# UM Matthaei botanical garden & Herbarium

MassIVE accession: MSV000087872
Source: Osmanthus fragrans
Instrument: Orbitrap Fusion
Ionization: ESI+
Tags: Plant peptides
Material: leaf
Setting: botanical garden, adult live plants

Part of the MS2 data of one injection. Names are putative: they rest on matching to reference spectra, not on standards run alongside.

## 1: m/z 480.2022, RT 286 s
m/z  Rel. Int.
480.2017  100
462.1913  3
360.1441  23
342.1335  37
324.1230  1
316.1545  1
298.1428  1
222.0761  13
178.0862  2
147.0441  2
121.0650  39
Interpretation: Best ion formula, uncertain: C27H30NO7+.
Fragment ions: 121.0650 C8H9O+ | 178.0862 C10H12NO2+ | 222.0761 C11H12NO4+ | 342.1335 C19H20NO5+ | 360.1441 C19H22NO6+ | 462.1913 C27H28NO6+ (loss of H2O) | 480.2017 precursor

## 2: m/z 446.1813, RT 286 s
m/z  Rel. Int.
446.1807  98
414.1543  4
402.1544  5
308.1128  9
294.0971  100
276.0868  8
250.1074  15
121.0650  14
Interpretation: Precursor ion composition C23H28NO8+; no structure assigned.
Fragment ions: 121.0650 C8H9O+ | 250.1074 C13H16NO4+ | 276.0868 C14H14NO5+ | 294.0971 C14H16NO6+ | 308.1128 C15H18NO6+ | 402.1544 C21H24NO7+ (loss of C2H4O) | 414.1543 C22H24NO7+ (loss of CH4O) | 446.1807 precursor

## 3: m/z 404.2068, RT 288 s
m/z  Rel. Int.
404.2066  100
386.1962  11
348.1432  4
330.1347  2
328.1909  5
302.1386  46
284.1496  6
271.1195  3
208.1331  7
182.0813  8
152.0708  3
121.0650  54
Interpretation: C22H30NO6+; most likely C22H29NO6 as [M+H]+. No structure assigned.
Fragment ions: 121.0650 C8H9O+ | 152.0708 C8H10NO2+ | 182.0813 C9H12NO3+ | 208.1331 C12H18NO2+ | 284.1496 C14H22NO5+ | 302.1386 C17H20NO4+ | 328.1909 C20H26NO3+ (loss of C2H4O3) | 348.1432 C18H22NO6+ (loss of C4H8) | 386.1962 C22H28NO5+ (loss of H2O) | 404.2066 precursor

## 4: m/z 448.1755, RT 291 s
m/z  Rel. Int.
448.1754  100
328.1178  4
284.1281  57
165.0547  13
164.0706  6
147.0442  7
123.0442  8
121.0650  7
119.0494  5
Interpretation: Best ion formula, uncertain: C26H26NO6+.
Fragment ions: 119.0494 C8H7O+ | 121.0650 C8H9O+ | 123.0442 C7H7O2+ | 147.0442 C9H7O2+ | 164.0706 C9H10NO2+ | 165.0547 C9H9O3+ | 284.1281 C17H18NO3+ | 328.1178 C18H18NO5+ | 448.1754 precursor

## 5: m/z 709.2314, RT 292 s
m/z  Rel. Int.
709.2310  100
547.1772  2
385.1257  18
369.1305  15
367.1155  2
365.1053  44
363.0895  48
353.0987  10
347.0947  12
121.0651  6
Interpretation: Level 3: C31H42O17 | [M+Na]+ | Excelside b or isomer | CC=C1C(OC2OC(COC3OC(CO)C(O)C(O)C3O)C(O)C(O)C2O)OC=C(C(=O)OC)C1CC(=O)OCCc1ccc(O)cc1.
Fragment ions: 121.0651 C8H9O+ | 347.0947 C12H20NaO10+ | 353.0987 C18H18NaO6+ | 363.0895 C12H20NaO11+ | 365.1053 C12H22NaO11+ | 367.1155 C19H20NaO6+ | 369.1305 C19H22NaO6+ | 385.1257 C19H22NaO7+ | 709.2310 precursor

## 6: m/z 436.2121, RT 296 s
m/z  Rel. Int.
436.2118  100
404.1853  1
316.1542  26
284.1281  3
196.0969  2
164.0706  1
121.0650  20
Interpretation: C26H30NO5+; most likely C26H29NO5 as [M+H]+. No structure assigned.
Fragment ions: 121.0650 C8H9O+ | 164.0706 C9H10NO2+ | 196.0969 C10H14NO3+ | 284.1281 C17H18NO3+ | 316.1542 C18H22NO4+ | 404.1853 C25H26NO4+ (loss of CH4O) | 436.2118 precursor

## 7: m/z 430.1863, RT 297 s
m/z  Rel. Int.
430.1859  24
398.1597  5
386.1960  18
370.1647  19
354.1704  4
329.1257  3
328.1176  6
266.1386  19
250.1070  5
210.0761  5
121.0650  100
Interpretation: Best ion formula, uncertain: C23H28NO7+.
Fragment ions: 121.0650 C8H9O+ | 210.0761 C10H12NO4+ | 250.1070 C13H16NO4+ | 266.1386 C14H20NO4+ | 328.1176 C18H18NO5+ | 370.1647 C21H24NO5+ (loss of C2H4O2) | 386.1960 C22H28NO5+ (loss of CO2) | 398.1597 C22H24NO6+ (loss of CH4O) | 430.1859 precursor

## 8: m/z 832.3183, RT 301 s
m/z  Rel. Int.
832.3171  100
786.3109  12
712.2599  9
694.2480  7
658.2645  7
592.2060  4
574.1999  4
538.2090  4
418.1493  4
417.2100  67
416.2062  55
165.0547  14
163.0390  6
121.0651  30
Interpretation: Not annotated.
